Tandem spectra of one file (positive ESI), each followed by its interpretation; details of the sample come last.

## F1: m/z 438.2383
mass_to_charge=72.0811 intensity=14 | mass_to_charge=94.1230 intensity=10 | mass_to_charge=129.1381 intensity=12 | mass_to_charge=147.0439 intensity=196 ann=C9H7O2+ | mass_to_charge=154.1870 intensity=13 | mass_to_charge=204.1016 intensity=614 ann=C12H14NO2+ | mass_to_charge=215.2368 intensity=11 | mass_to_charge=218.1174 intensity=88 ann=C13H16NO2+ | mass_to_charge=274.1908 intensity=26 ann=C16H24N3O+ (C9H8O3 lost) | mass_to_charge=275.1746 intensity=68 ann=C16H23N2O2+ (C9H9NO2 lost) | mass_to_charge=292.2013 intensity=415 ann=C16H26N3O2+ (C9H6O2 lost) | mass_to_charge=338.0605 intensity=14 | mass_to_charge=338.0942 intensity=22 | mass_to_charge=420.2263 intensity=26 ann=C25H30N3O3+ (H2O lost) | mass_to_charge=421.2117 intensity=115 ann=C25H29N2O4+ (NH3 lost) | mass_to_charge=438.2384 intensity=999 ann=precursor
Assignment: Ion formula C25H32N3O4+; adduct and structure open. Elutes at 259 s.

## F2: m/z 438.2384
mass_to_charge=72.0812 intensity=20 | mass_to_charge=129.1384 intensity=19 | mass_to_charge=147.0439 intensity=248 ann=C9H7O2+ | mass_to_charge=203.1195 intensity=14 | mass_to_charge=204.1017 intensity=715 ann=C12H14NO2+ | mass_to_charge=218.1173 intensity=92 ann=C13H16NO2+ | mass_to_charge=221.1289 intensity=14 | mass_to_charge=247.1445 intensity=15 | mass_to_charge=251.7318 intensity=12 | mass_to_charge=274.1924 intensity=21 | mass_to_charge=275.1747 intensity=69 ann=C16H23N2O2+ (C9H9NO2 lost) | mass_to_charge=292.2015 intensity=460 ann=C16H26N3O2+ (C9H6O2 lost) | mass_to_charge=318.1814 intensity=16 | mass_to_charge=420.2280 intensity=21 | mass_to_charge=421.2121 intensity=205 ann=C25H29N2O4+ (NH3 lost) | mass_to_charge=438.2383 intensity=999 ann=precursor
Assignment: Ion formula C25H32N3O4+; adduct and structure open. Elutes at 260 s.

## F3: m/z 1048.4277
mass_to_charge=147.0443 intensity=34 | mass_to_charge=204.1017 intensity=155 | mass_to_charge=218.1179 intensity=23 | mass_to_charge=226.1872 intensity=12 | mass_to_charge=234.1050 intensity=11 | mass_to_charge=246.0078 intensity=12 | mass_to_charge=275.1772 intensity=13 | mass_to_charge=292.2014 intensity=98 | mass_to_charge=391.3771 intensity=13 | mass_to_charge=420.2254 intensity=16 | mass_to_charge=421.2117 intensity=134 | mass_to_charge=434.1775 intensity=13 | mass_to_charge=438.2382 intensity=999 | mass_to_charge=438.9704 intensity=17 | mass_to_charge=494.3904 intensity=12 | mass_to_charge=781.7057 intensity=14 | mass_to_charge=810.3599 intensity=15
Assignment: Unassigned. Elutes at 262 s.

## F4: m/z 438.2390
mass_to_charge=72.0813 intensity=21 | mass_to_charge=112.1119 intensity=12 | mass_to_charge=129.1386 intensity=14 | mass_to_charge=147.0439 intensity=321 ann=C9H7O2+ | mass_to_charge=172.1449 intensity=12 | mass_to_charge=203.1176 intensity=15 | mass_to_charge=204.1017 intensity=790 ann=C12H14NO2+ | mass_to_charge=218.1173 intensity=123 ann=C13H16NO2+ | mass_to_charge=221.1278 intensity=23 | mass_to_charge=274.1906 intensity=40 ann=C16H24N3O+ (C9H8O3 lost) | mass_to_charge=275.1750 intensity=79 ann=C16H23N2O2+ (C9H9NO2 lost) | mass_to_charge=292.2015 intensity=483 ann=C16H26N3O2+ (C9H6O2 lost) | mass_to_charge=317.1848 intensity=16 | mass_to_charge=318.1815 intensity=13 | mass_to_charge=420.2280 intensity=35 ann=C25H30N3O3+ (H2O lost) | mass_to_charge=421.2116 intensity=354 ann=C25H29N2O4+ (NH3 lost) | mass_to_charge=438.2383 intensity=999 ann=precursor
Assignment: Ion formula C25H32N3O4+; adduct and structure open. Elutes at 262 s.

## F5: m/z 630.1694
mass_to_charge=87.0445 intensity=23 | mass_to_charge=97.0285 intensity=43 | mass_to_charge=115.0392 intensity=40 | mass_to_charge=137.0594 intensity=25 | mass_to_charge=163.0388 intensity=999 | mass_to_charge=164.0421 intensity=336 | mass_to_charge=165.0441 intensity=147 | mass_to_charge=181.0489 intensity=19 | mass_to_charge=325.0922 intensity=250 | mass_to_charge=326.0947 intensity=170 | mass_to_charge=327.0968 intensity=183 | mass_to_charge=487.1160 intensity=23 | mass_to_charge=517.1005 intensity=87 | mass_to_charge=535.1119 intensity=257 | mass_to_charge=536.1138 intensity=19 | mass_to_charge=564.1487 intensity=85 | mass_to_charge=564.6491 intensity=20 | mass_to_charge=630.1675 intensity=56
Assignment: Unknown. Elutes at 262 s.

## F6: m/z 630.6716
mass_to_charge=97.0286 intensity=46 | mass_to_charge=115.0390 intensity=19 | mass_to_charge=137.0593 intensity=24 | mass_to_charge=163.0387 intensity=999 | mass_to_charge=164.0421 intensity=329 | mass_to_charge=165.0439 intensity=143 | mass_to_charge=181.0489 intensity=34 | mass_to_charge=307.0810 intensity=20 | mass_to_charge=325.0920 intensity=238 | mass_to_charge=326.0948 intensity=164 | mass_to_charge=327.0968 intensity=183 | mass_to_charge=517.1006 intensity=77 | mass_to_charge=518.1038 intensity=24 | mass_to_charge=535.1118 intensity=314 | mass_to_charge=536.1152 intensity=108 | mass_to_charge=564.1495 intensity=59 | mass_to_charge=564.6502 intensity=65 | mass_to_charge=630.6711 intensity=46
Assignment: Unknown. Elutes at 263 s.

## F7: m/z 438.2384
mass_to_charge=123.0299 intensity=12 | mass_to_charge=147.0439 intensity=303 ann=C9H7O2+ | mass_to_charge=147.9626 intensity=13 | mass_to_charge=204.1017 intensity=687 ann=C12H14NO2+ | mass_to_charge=218.1173 intensity=106 ann=C13H16NO2+ | mass_to_charge=221.1273 intensity=23 | mass_to_charge=274.1902 intensity=36 ann=C16H24N3O+ (C9H8O3 lost) | mass_to_charge=275.1756 intensity=81 ann=C16H23N2O2+ (C9H9NO2 lost) | mass_to_charge=292.2014 intensity=460 ann=C16H26N3O2+ (C9H6O2 lost) | mass_to_charge=420.2246 intensity=16 | mass_to_charge=421.2116 intensity=332 ann=C25H29N2O4+ (NH3 lost) | mass_to_charge=421.2684 intensity=16 | mass_to_charge=438.2383 intensity=999 ann=precursor
Assignment: Ion formula C25H32N3O4+; adduct and structure open. Elutes at 263 s.

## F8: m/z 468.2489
mass_to_charge=72.0814 intensity=17 | mass_to_charge=129.1388 intensity=21 ann=C7H17N2+ | mass_to_charge=145.0281 intensity=19 ann=C9H5O2+ | mass_to_charge=147.0438 intensity=119 ann=C9H7O2+ | mass_to_charge=177.0543 intensity=271 ann=C10H9O3+ | mass_to_charge=204.1017 intensity=470 ann=C12H14NO2+ | mass_to_charge=218.1175 intensity=21 ann=C13H16NO2+ | mass_to_charge=234.1122 intensity=142 ann=C13H16NO3+ | mass_to_charge=248.1280 intensity=78 ann=C14H18NO3+ | mass_to_charge=274.1906 intensity=17 | mass_to_charge=275.1746 intensity=49 ann=C16H23N2O2+ (C10H11NO3 lost) | mass_to_charge=292.2015 intensity=209 ann=C16H26N3O2+ (C10H8O3 lost) | mass_to_charge=304.2011 intensity=23 ann=C17H26N3O2+ (C9H8O3 lost) | mass_to_charge=305.1848 intensity=24 ann=C17H25N2O3+ (C9H9NO2 lost) | mass_to_charge=322.2121 intensity=224 ann=C17H28N3O3+ (C9H6O2 lost) | mass_to_charge=450.2385 intensity=28 ann=C26H32N3O4+ (H2O lost) | mass_to_charge=451.2223 intensity=292 ann=C26H31N2O5+ (NH3 lost) | mass_to_charge=468.2488 intensity=999 ann=precursor
Assignment: Ion formula C26H34N3O5+; adduct and structure open. Elutes at 265 s.

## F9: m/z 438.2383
mass_to_charge=66.0509 intensity=11 | mass_to_charge=72.0814 intensity=21 | mass_to_charge=73.9570 intensity=10 | mass_to_charge=147.0438 intensity=290 ann=C9H7O2+ | mass_to_charge=186.1871 intensity=11 | mass_to_charge=204.1017 intensity=765 ann=C12H14NO2+ | mass_to_charge=218.1174 intensity=126 ann=C13H16NO2+ | mass_to_charge=221.1282 intensity=25 | mass_to_charge=253.8489 intensity=12 | mass_to_charge=268.7744 intensity=11 | mass_to_charge=274.1910 intensity=42 ann=C16H24N3O+ (C9H8O3 lost) | mass_to_charge=275.1750 intensity=79 ann=C16H23N2O2+ (C9H9NO2 lost) | mass_to_charge=292.2015 intensity=470 ann=C16H26N3O2+ (C9H6O2 lost) | mass_to_charge=398.9997 intensity=11 | mass_to_charge=420.2241 intensity=16 | mass_to_charge=421.2114 intensity=363 ann=C25H29N2O4+ (NH3 lost) | mass_to_charge=438.2381 intensity=999 ann=precursor
Assignment: Ion formula C25H32N3O4+; adduct and structure open. Elutes at 265 s.

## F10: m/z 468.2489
mass_to_charge=146.1652 intensity=18 ann=C7H20N3+ | mass_to_charge=147.0439 intensity=102 ann=C9H7O2+ | mass_to_charge=177.0544 intensity=283 ann=C10H9O3+ | mass_to_charge=204.1016 intensity=422 ann=C12H14NO2+ | mass_to_charge=218.1189 intensity=20 | mass_to_charge=221.1280 intensity=19 ann=C12H17N2O2+ | mass_to_charge=234.1123 intensity=156 ann=C13H16NO3+ | mass_to_charge=248.1275 intensity=95 ann=C14H18NO3+ | mass_to_charge=275.1752 intensity=40 ann=C16H23N2O2+ (C10H11NO3 lost) | mass_to_charge=292.2010 intensity=217 ann=C16H26N3O2+ (C10H8O3 lost) | mass_to_charge=298.9674 intensity=16 | mass_to_charge=304.2012 intensity=27 ann=C17H26N3O2+ (C9H8O3 lost) | mass_to_charge=322.2121 intensity=223 ann=C17H28N3O3+ (C9H6O2 lost) | mass_to_charge=451.2230 intensity=315 ann=C26H31N2O5+ (NH3 lost) | mass_to_charge=468.2488 intensity=999 ann=precursor
Assignment: Ion formula C26H34N3O5+; adduct and structure open. Elutes at 266 s.

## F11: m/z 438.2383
mass_to_charge=64.0274 intensity=24 | mass_to_charge=110.0562 intensity=26 | mass_to_charge=117.0057 intensity=28 | mass_to_charge=129.1384 intensity=32 ann=C7H17N2+ | mass_to_charge=147.0440 intensity=297 ann=C9H7O2+ | mass_to_charge=204.1016 intensity=668 ann=C12H14NO2+ | mass_to_charge=218.1162 intensity=77 ann=C13H16NO2+ | mass_to_charge=274.1939 intensity=36 | mass_to_charge=292.2016 intensity=384 ann=C16H26N3O2+ (C9H6O2 lost) | mass_to_charge=421.2123 intensity=323 ann=C25H29N2O4+ (NH3 lost) | mass_to_charge=438.2382 intensity=999 ann=precursor
Assignment: Ion formula C25H32N3O4+; adduct and structure open. Elutes at 267 s.

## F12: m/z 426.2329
mass_to_charge=55.0550 intensity=164 ann=C4H7+ | mass_to_charge=61.0291 intensity=80 ann=C2H5O2+ | mass_to_charge=69.0341 intensity=183 ann=C4H5O+ | mass_to_charge=73.0290 intensity=901 ann=C3H5O2+ | mass_to_charge=85.0289 intensity=920 ann=C4H5O2+ | mass_to_charge=97.0287 intensity=685 ann=C5H5O2+ | mass_to_charge=97.1016 intensity=951 ann=C7H13+ | mass_to_charge=109.0286 intensity=80 ann=C6H5O2+ | mass_to_charge=115.0390 intensity=538 ann=C5H7O3+ | mass_to_charge=127.0390 intensity=616 ann=C6H7O3+ | mass_to_charge=133.0495 intensity=814 ann=C5H9O4+ | mass_to_charge=145.0493 intensity=999 ann=C6H9O4+ | mass_to_charge=150.0761 intensity=99 ann=C5H12NO4+ | mass_to_charge=163.0599 intensity=337 ann=C6H11O5+ | mass_to_charge=223.0602 intensity=150 ann=C11H11O5+ | mass_to_charge=229.1430 intensity=95 ann=C12H21O4+ (C6H15NO6 lost) | mass_to_charge=241.0703 intensity=260 | mass_to_charge=259.0807 intensity=149
Assignment: Likely formula C18H32O10 ([M+NH4]+, ion C18H36NO10+). Elutes at 275 s.
Candidates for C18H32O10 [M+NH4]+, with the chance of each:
CCCC=CCCOC1OC(COC2OCC(O)C(O)C2O)C(O)C(O)C1O (in silico) 0.10
C=CC(CCCC)OC1OC(COC2OCC(O)C(O)C2O)C(O)C(O)C1O (in silico) 0.03
other 0.87

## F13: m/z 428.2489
mass_to_charge=57.0341 intensity=58 ann=C3H5O+ | mass_to_charge=61.0291 intensity=62 ann=C2H5O2+ | mass_to_charge=69.0342 intensity=130 ann=C4H5O+ | mass_to_charge=73.0290 intensity=635 ann=C3H5O2+ | mass_to_charge=85.0289 intensity=916 ann=C4H5O2+ | mass_to_charge=97.0288 intensity=518 ann=C5H5O2+ | mass_to_charge=115.0389 intensity=363 ann=C5H7O3+ | mass_to_charge=127.0390 intensity=557 ann=C6H7O3+ | mass_to_charge=133.0494 intensity=585 ann=C5H9O4+ | mass_to_charge=145.0494 intensity=999 ann=C6H9O4+ | mass_to_charge=163.0602 intensity=315 ann=C6H11O5+ | mass_to_charge=223.0605 intensity=144 ann=C11H11O5+ | mass_to_charge=241.0699 intensity=133 | mass_to_charge=259.0806 intensity=115 | mass_to_charge=338.1086 intensity=114 | mass_to_charge=338.1439 intensity=88 | mass_to_charge=338.6588 intensity=57 | mass_to_charge=364.7292 intensity=53
Assignment: Likely formula C18H34O10 ([M+NH4]+, ion C18H38NO10+). Likely class: Fatty Acyls. Elutes at 290 s.
Candidates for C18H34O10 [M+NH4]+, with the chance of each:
CCCCCCCOC1OC(COC2OCC(O)C(O)C2O)C(O)C(O)C1O (in silico) 0.20
other 0.80

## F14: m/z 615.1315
mass_to_charge=57.8939 intensity=45 | mass_to_charge=82.8781 intensity=52 | mass_to_charge=104.0350 intensity=49 | mass_to_charge=154.8049 intensity=57 | mass_to_charge=187.0574 intensity=999 ann=C6H12NaO5+ | mass_to_charge=199.0220 intensity=155 ann=C6H8NaO6+ | mass_to_charge=293.0427 intensity=152 | mass_to_charge=338.1156 intensity=107 ann=C20H18O5+• | mass_to_charge=338.1507 intensity=86 | mass_to_charge=345.0795 intensity=840 | mass_to_charge=581.4390 intensity=52
Assignment: Likely formula C27H28O15 ([M+Na]+, ion C27H28NaO15+). Elutes at 292 s.

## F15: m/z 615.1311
mass_to_charge=107.9847 intensity=31 | mass_to_charge=169.0468 intensity=31 | mass_to_charge=187.0574 intensity=999 ann=C6H12NaO5+ | mass_to_charge=199.0218 intensity=135 ann=C6H8NaO6+ | mass_to_charge=293.0414 intensity=110 ann=C15H10NaO5+ | mass_to_charge=345.0788 intensity=729 ann=C12H18NaO10+ | mass_to_charge=468.3211 intensity=33
Assignment: Likely formula C27H28O15 ([M+Na]+, ion C27H28NaO15+). Elutes at 293 s.

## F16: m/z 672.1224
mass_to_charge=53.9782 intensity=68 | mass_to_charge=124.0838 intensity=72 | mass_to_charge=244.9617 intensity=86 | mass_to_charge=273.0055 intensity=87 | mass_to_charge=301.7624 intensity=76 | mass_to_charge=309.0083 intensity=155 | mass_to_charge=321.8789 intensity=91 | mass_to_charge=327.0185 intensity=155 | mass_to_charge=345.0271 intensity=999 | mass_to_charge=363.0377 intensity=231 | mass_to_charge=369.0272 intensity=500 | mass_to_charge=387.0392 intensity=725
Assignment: Not annotated. Elutes at 294 s.

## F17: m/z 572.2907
mass_to_charge=69.0341 intensity=136 ann=C4H5O+ | mass_to_charge=69.0705 intensity=249 ann=C5H9+ | mass_to_charge=73.0290 intensity=502 ann=C3H5O2+ | mass_to_charge=85.0289 intensity=485 ann=C4H5O2+ | mass_to_charge=97.0287 intensity=853 ann=C5H5O2+ | mass_to_charge=111.1170 intensity=238 ann=C8H15+ | mass_to_charge=115.0391 intensity=999 ann=C5H7O3+ | mass_to_charge=127.0389 intensity=269 ann=C6H7O3+ | mass_to_charge=133.0495 intensity=781 ann=C5H9O4+ | mass_to_charge=145.0493 intensity=566 ann=C6H9O4+ | mass_to_charge=163.0598 intensity=306 ann=C6H11O5+ | mass_to_charge=211.0599 intensity=281 ann=C10H11O5+ | mass_to_charge=223.0599 intensity=124 ann=C11H11O5+ | mass_to_charge=229.0702 intensity=226 ann=C10H13O6+ | mass_to_charge=241.0704 intensity=125 ann=C11H13O6+ | mass_to_charge=259.0804 intensity=283 ann=C11H15O7+ | mass_to_charge=265.0914 intensity=113 ann=C10H17O8+ | mass_to_charge=295.1015 intensity=286 ann=C11H19O9+
Assignment: Likely formula C24H42O14 ([M+NH4]+, ion C24H46NO14+). Elutes at 300 s.

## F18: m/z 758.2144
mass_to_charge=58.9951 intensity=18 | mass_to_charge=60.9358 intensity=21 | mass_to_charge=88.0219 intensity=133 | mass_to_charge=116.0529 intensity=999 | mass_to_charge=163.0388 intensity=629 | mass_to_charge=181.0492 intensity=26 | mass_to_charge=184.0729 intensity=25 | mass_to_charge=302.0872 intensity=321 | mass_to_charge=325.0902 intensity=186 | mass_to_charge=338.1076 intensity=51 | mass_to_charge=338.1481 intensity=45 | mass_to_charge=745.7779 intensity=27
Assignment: Unassigned. Elutes at 320 s.

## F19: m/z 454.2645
mass_to_charge=57.0705 intensity=114 ann=C4H9+ | mass_to_charge=61.0291 intensity=111 ann=C2H5O2+ | mass_to_charge=69.0342 intensity=162 ann=C4H5O+ | mass_to_charge=69.0705 intensity=543 ann=C5H9+ | mass_to_charge=73.0290 intensity=844 ann=C3H5O2+ | mass_to_charge=83.0861 intensity=330 ann=C6H11+ | mass_to_charge=85.0289 intensity=977 ann=C4H5O2+ | mass_to_charge=97.0288 intensity=813 ann=C5H5O2+ | mass_to_charge=115.0390 intensity=547 ann=C5H7O3+ | mass_to_charge=125.1324 intensity=495 ann=C9H17+ | mass_to_charge=127.0389 intensity=551 ann=C6H7O3+ | mass_to_charge=133.0495 intensity=639 ann=C5H9O4+ | mass_to_charge=145.0494 intensity=999 ann=C6H9O4+ | mass_to_charge=163.0600 intensity=394 ann=C6H11O5+ | mass_to_charge=223.0586 intensity=125 | mass_to_charge=241.0704 intensity=128 ann=C11H13O6+ | mass_to_charge=259.0805 intensity=233 | mass_to_charge=338.1224 intensity=110
Assignment: Likely formula C20H36O10 ([M+NH4]+, ion C20H40NO10+). Elutes at 321 s.

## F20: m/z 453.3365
mass_to_charge=95.0858 intensity=180 ann=C7H11+ | mass_to_charge=109.1014 intensity=162 ann=C8H13+ | mass_to_charge=147.1166 intensity=168 ann=C11H15+ | mass_to_charge=149.1323 intensity=148 ann=C11H17+ | mass_to_charge=161.1321 intensity=126 ann=C12H17+ | mass_to_charge=175.1480 intensity=155 ann=C13H19+ | mass_to_charge=177.1630 intensity=128 ann=C13H21+ | mass_to_charge=187.1478 intensity=233 ann=C14H19+ | mass_to_charge=189.1635 intensity=244 ann=C14H21+ | mass_to_charge=201.1635 intensity=417 ann=C15H21+ | mass_to_charge=203.1428 intensity=174 ann=C14H19O+ | mass_to_charge=203.1792 intensity=382 ann=C15H23+ | mass_to_charge=205.1584 intensity=156 ann=C14H21O+ | mass_to_charge=215.1790 intensity=158 ann=C16H23+ | mass_to_charge=247.1687 intensity=161 ann=C16H23O2+ | mass_to_charge=407.3298 intensity=367 ann=C29H43O+ (CH2O2 lost) | mass_to_charge=435.3245 intensity=345 ann=C30H43O2+ (H2O lost) | mass_to_charge=453.3356 intensity=999 ann=precursor
Assignment: Ion formula C30H45O3+; adduct and structure open. Elutes at 322 s.

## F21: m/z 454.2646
mass_to_charge=57.0344 intensity=110 ann=C3H5O+ | mass_to_charge=57.0708 intensity=158 ann=C4H9+ | mass_to_charge=69.0342 intensity=107 ann=C4H5O+ | mass_to_charge=69.0704 intensity=665 ann=C5H9+ | mass_to_charge=73.0290 intensity=682 ann=C3H5O2+ | mass_to_charge=83.0863 intensity=257 ann=C6H11+ | mass_to_charge=85.0288 intensity=999 ann=C4H5O2+ | mass_to_charge=97.0286 intensity=614 ann=C5H5O2+ | mass_to_charge=109.0288 intensity=101 ann=C6H5O2+ | mass_to_charge=115.0392 intensity=464 ann=C5H7O3+ | mass_to_charge=127.0390 intensity=401 ann=C6H7O3+ | mass_to_charge=133.0494 intensity=695 ann=C5H9O4+ | mass_to_charge=145.0493 intensity=749 ann=C6H9O4+ | mass_to_charge=163.0605 intensity=211 ann=C6H11O5+ | mass_to_charge=223.0602 intensity=106 ann=C11H11O5+ | mass_to_charge=241.0705 intensity=138 ann=C11H13O6+ | mass_to_charge=338.1356 intensity=115 | mass_to_charge=338.1721 intensity=144 ann=C18H26O6+•
Assignment: Likely formula C20H36O10 ([M+NH4]+, ion C20H40NO10+). Likely class: Fatty Acyls. Elutes at 329 s.

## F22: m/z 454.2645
mass_to_charge=57.0705 intensity=79 ann=C4H9+ | mass_to_charge=61.0292 intensity=102 ann=C2H5O2+ | mass_to_charge=69.0341 intensity=182 ann=C4H5O+ | mass_to_charge=69.0705 intensity=622 ann=C5H9+ | mass_to_charge=73.0290 intensity=642 ann=C3H5O2+ | mass_to_charge=83.0861 intensity=283 ann=C6H11+ | mass_to_charge=85.0289 intensity=886 ann=C4H5O2+ | mass_to_charge=91.0392 intensity=99 ann=C3H7O3+ | mass_to_charge=97.0287 intensity=562 ann=C5H5O2+ | mass_to_charge=115.0390 intensity=444 ann=C5H7O3+ | mass_to_charge=127.0389 intensity=547 ann=C6H7O3+ | mass_to_charge=133.0495 intensity=594 ann=C5H9O4+ | mass_to_charge=145.0495 intensity=999 ann=C6H9O4+ | mass_to_charge=163.0600 intensity=359 ann=C6H11O5+ | mass_to_charge=223.0595 intensity=162 ann=C11H11O5+ | mass_to_charge=241.0704 intensity=166 ann=C11H13O6+ | mass_to_charge=259.0815 intensity=93 | mass_to_charge=338.1646 intensity=94
Assignment: Likely formula C20H36O10 ([M+NH4]+, ion C20H40NO10+). Elutes at 329 s.

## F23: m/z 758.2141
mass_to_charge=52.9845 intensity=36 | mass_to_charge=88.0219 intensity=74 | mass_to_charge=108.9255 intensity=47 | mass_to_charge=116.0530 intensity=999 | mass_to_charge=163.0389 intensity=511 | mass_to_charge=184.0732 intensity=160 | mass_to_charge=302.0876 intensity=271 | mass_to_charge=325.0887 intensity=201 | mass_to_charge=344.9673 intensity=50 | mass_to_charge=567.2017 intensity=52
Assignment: No confident match or formula. Elutes at 334 s.

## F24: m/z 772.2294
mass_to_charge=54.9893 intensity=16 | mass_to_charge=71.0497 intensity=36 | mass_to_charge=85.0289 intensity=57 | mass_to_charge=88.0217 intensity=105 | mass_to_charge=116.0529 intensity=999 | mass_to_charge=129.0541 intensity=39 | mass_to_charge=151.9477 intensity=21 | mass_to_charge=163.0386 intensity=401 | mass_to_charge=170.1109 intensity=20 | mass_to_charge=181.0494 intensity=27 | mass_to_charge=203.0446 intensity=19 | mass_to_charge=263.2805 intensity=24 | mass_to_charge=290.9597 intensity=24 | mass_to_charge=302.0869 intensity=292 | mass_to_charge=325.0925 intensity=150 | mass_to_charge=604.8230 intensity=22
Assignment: Unassigned. Elutes at 334 s.

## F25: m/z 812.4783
mass_to_charge=71.0497 intensity=335 ann=C4H7O+ | mass_to_charge=85.0289 intensity=758 ann=C4H5O2+ | mass_to_charge=95.0859 intensity=356 ann=C7H11+ | mass_to_charge=123.1168 intensity=175 ann=C9H15+ | mass_to_charge=129.0546 intensity=503 ann=C6H9O3+ | mass_to_charge=137.1321 intensity=260 ann=C10H17+ | mass_to_charge=147.0652 intensity=196 ann=C6H11O4+ | mass_to_charge=187.1478 intensity=169 ann=C14H19+ | mass_to_charge=191.1790 intensity=538 ann=C14H23+ | mass_to_charge=201.1634 intensity=284 ann=C15H21+ | mass_to_charge=203.1427 intensity=263 ann=C14H19O+ | mass_to_charge=203.1795 intensity=339 ann=C15H23+ | mass_to_charge=205.1950 intensity=356 ann=C15H25+ | mass_to_charge=391.3348 intensity=182 ann=C29H43+ | mass_to_charge=409.3460 intensity=999 ann=C29H45O+ | mass_to_charge=411.3610 intensity=409 ann=C29H47O+ | mass_to_charge=437.3409 intensity=703 ann=C30H45O2+ | mass_to_charge=455.3515 intensity=870 ann=C30H47O3+
Assignment: Likely formula C42H66O14 ([M+NH4]+, ion C42H70NO14+). Elutes at 338 s.

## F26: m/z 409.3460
mass_to_charge=95.0858 intensity=261 ann=C7H11+ | mass_to_charge=109.1013 intensity=56 ann=C8H13+ | mass_to_charge=135.1167 intensity=44 ann=C10H15+ | mass_to_charge=137.1324 intensity=46 ann=C10H17+ | mass_to_charge=149.1323 intensity=56 ann=C11H17+ | mass_to_charge=163.1479 intensity=78 ann=C12H19+ | mass_to_charge=177.1637 intensity=45 ann=C13H21+ | mass_to_charge=187.1480 intensity=170 ann=C14H19+ | mass_to_charge=189.1635 intensity=55 ann=C14H21+ | mass_to_charge=191.1791 intensity=127 ann=C14H23+ | mass_to_charge=201.1637 intensity=111 ann=C15H21+ | mass_to_charge=203.1428 intensity=154 ann=C14H19O+ | mass_to_charge=203.1791 intensity=64 ann=C15H23+ | mass_to_charge=205.1584 intensity=44 ann=C14H21O+ | mass_to_charge=217.1953 intensity=72 ann=C16H25+ (C13H20O lost) | mass_to_charge=229.1585 intensity=58 ann=C16H21O+ (C13H24 lost) | mass_to_charge=391.3354 intensity=139 ann=C29H43+ (H2O lost) | mass_to_charge=409.3458 intensity=999 ann=precursor
Assignment: Ion formula C29H45O+; adduct and structure open. May be an in-source fragment. Elutes at 338 s.

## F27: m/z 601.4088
mass_to_charge=71.0497 intensity=509 ann=C4H7O+ | mass_to_charge=83.0496 intensity=134 ann=C5H7O+ | mass_to_charge=85.0288 intensity=873 ann=C4H5O2+ | mass_to_charge=95.0860 intensity=125 ann=C7H11+ | mass_to_charge=129.0544 intensity=513 ann=C6H9O3+ | mass_to_charge=161.1328 intensity=137 ann=C12H17+ | mass_to_charge=175.1480 intensity=214 ann=C13H19+ | mass_to_charge=187.1483 intensity=206 ann=C14H19+ | mass_to_charge=189.1636 intensity=313 ann=C14H21+ | mass_to_charge=191.1790 intensity=999 ann=C14H23+ | mass_to_charge=201.1632 intensity=812 ann=C15H21+ | mass_to_charge=203.1790 intensity=450 ann=C15H23+ | mass_to_charge=219.1741 intensity=481 ann=C15H23O+ | mass_to_charge=247.1691 intensity=729 ann=C16H23O2+ | mass_to_charge=265.1791 intensity=122 ann=C16H25O3+ | mass_to_charge=337.2345 intensity=129 | mass_to_charge=437.3400 intensity=135 ann=C30H45O2+ (C6H12O5 lost) | mass_to_charge=455.3485 intensity=123
Assignment: Ion formula C36H57O7+; adduct and structure open. Elutes at 339 s.

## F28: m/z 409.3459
mass_to_charge=81.0699 intensity=32 ann=C6H9+ | mass_to_charge=95.0859 intensity=320 ann=C7H11+ | mass_to_charge=107.0858 intensity=44 ann=C8H11+ | mass_to_charge=109.1013 intensity=54 ann=C8H13+ | mass_to_charge=123.1167 intensity=29 ann=C9H15+ | mass_to_charge=163.1477 intensity=48 ann=C12H19+ | mass_to_charge=175.1477 intensity=60 ann=C13H19+ | mass_to_charge=187.1480 intensity=113 ann=C14H19+ | mass_to_charge=189.1630 intensity=32 ann=C14H21+ | mass_to_charge=191.1789 intensity=90 ann=C14H23+ | mass_to_charge=201.1630 intensity=66 ann=C15H21+ | mass_to_charge=203.1420 intensity=188 ann=C14H19O+ | mass_to_charge=203.1790 intensity=96 ann=C15H23+ | mass_to_charge=205.1583 intensity=35 ann=C14H21O+ | mass_to_charge=217.1947 intensity=36 ann=C16H25+ (C13H20O lost) | mass_to_charge=315.2681 intensity=39 ann=C22H35O+ (C7H10 lost) | mass_to_charge=391.3352 intensity=71 ann=C29H43+ (H2O lost) | mass_to_charge=409.3456 intensity=999 ann=precursor
Assignment: Ion formula C29H45O+; adduct and structure open. May be an in-source fragment. Elutes at 340 s.

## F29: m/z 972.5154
mass_to_charge=71.0498 intensity=55 ann=C4H7O+ | mass_to_charge=85.0290 intensity=222 ann=C4H5O2+ | mass_to_charge=95.0863 intensity=97 ann=C7H11+ | mass_to_charge=109.1016 intensity=48 ann=C8H13+ | mass_to_charge=129.0549 intensity=96 ann=C6H9O3+ | mass_to_charge=141.0189 intensity=50 ann=C6H5O4+ | mass_to_charge=147.0653 intensity=46 ann=C6H11O4+ | mass_to_charge=149.1329 intensity=67 ann=C11H17+ | mass_to_charge=191.1795 intensity=381 ann=C14H23+ | mass_to_charge=201.1644 intensity=43 ann=C15H21+ | mass_to_charge=203.1426 intensity=436 ann=C14H19O+ | mass_to_charge=219.1746 intensity=51 ann=C15H23O+ | mass_to_charge=219.2101 intensity=62 ann=C16H27+ | mass_to_charge=313.2518 intensity=43 ann=C22H33O+ | mass_to_charge=338.2121 intensity=61 ann=C22H28NO2+ | mass_to_charge=407.3303 intensity=999 ann=C29H43O+ | mass_to_charge=409.3449 intensity=274 ann=C29H45O+ | mass_to_charge=453.3351 intensity=489 ann=C30H45O3+
Assignment: Likely formula C48H74O19 ([M+NH4]+, ion C48H78NO19+). Elutes at 352 s.
Candidates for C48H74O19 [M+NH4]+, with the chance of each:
CC1OC(OC2C(OC3C(OC4CCC5(C)C(CCC6(C)C5CC=C5C7CC8(C)CC(OC8=O)C7(C)CCC56C)C4(C)CO)OC(C(=O)O)C(O)C3O)OC(CO)C(O)C2O)C(O)C(O)C1O 0.06
CC1OC(OC2C(OC3C(OC4CCC5(C)C(CCC6(C)C5CC=C5C7CC(C)(C(=O)O)CC(=O)C7(C)CCC56C)C4(C)C)OC(C(=O)O)C(O)C3O)OC(CO)C(O)C2O)C(O)C(O)C1O 0.05
Dumortierinoside A, CC1OC(OC2C(OC3C(OC4CCC5(C)C(CCC6(C)C5CC=C5C7CC(C)(C)CC(O)C78CC(OC8=O)C56C)C4(C)C)OC(C(=O)O)C(O)C3O)OC(CO)C(O)C2O)C(O)C(O)C1O 0.04
other 0.85

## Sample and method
Source: Nematanthus
Mass spectrometer: Orbitrap Fusion
Material: flower
Setting: botanical garden, adult live plants
Title: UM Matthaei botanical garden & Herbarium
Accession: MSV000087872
